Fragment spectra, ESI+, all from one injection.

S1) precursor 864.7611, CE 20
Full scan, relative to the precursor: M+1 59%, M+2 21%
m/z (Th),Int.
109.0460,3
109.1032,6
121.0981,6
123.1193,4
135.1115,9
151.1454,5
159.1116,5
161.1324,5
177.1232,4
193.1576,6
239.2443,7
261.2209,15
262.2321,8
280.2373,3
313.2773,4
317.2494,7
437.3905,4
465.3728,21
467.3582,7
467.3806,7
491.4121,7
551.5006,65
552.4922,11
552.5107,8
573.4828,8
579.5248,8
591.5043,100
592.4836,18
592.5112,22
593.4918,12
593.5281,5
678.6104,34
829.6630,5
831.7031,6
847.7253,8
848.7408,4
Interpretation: Composition C53H102NO7+; not identified further. Estimated probability 0.97. tR 7.8 min.
Peaks:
  m/z 592.5112 C33H70NO7+
  m/z 551.5006 C35H67O4+
  m/z 491.4121 C31H55O4+
  m/z 465.3728 C32H49O2+
  m/z 317.2494 C21H33O2+
  m/z 261.2209 C18H29O+
  m/z 193.1576 C13H21O+
  m/z 161.1324 C12H17+

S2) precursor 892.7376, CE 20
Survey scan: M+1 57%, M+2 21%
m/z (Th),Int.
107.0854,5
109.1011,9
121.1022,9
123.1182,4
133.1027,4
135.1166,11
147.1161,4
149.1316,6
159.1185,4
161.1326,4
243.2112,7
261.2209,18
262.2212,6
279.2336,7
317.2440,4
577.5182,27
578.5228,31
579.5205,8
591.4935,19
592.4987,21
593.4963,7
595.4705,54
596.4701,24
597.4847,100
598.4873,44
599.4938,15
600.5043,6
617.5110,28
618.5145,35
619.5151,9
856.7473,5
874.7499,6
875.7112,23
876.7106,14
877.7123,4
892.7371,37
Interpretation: Composition C57H98NO6+; not identified further. Estimated probability 0.99. tR 7.8 min.
Peaks:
  m/z 892.7371 C57H98NO6+ (precursor)
  m/z 876.7106 C56H94NO6+ (CH4 lost)
  m/z 875.7112 C57H95O6+ (NH3 lost)
  m/z 617.5110 C39H69O5+
  m/z 599.4938 C38H65NO4+•
  m/z 597.4847 C39H65O4+
  m/z 596.4701 C38H62NO4+
  m/z 595.4705 C39H63O4+
  m/z 593.4963 C40H65O3+
  m/z 577.5182 C37H69O4+
  m/z 279.2336 C18H31O2+
  m/z 261.2209 C18H29O+
  m/z 243.2112 C18H27+
  m/z 161.1326 C12H17+
  m/z 149.1316 C11H17+
  m/z 147.1161 C11H15+
  m/z 109.1011 C8H13+
  m/z 107.0854 C8H11+

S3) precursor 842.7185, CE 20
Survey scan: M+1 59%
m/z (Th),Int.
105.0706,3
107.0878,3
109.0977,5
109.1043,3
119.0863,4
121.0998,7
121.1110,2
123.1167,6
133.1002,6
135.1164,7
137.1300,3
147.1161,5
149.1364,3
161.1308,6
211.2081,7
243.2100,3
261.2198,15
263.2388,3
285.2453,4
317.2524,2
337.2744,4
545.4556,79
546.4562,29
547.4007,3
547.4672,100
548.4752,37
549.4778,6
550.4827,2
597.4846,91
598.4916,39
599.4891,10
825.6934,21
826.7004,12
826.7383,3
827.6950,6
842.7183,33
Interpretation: triacylglycerol; TG 50:5; C53H92O6; [M+NH4]+. Sum composition; the individual chains are not resolved. tR 7.8 min.
Peaks:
  m/z 842.7183 C53H96NO6+ (precursor)
  m/z 826.7004 C53H94O6+•
  m/z 825.6934 C53H93O6+ (NH3 lost)
  m/z 597.4846 C39H65O4+
  m/z 545.4556 C35H61O4+
  m/z 337.2744 C21H37O3+
  m/z 261.2198 C18H29O+
  m/z 147.1161 C11H15+

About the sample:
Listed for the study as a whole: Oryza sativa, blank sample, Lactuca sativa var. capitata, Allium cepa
Instrument: Waters Xevo G2 Q-Tof
Sample: tissue: seed; organism: Glycine max
Dataset: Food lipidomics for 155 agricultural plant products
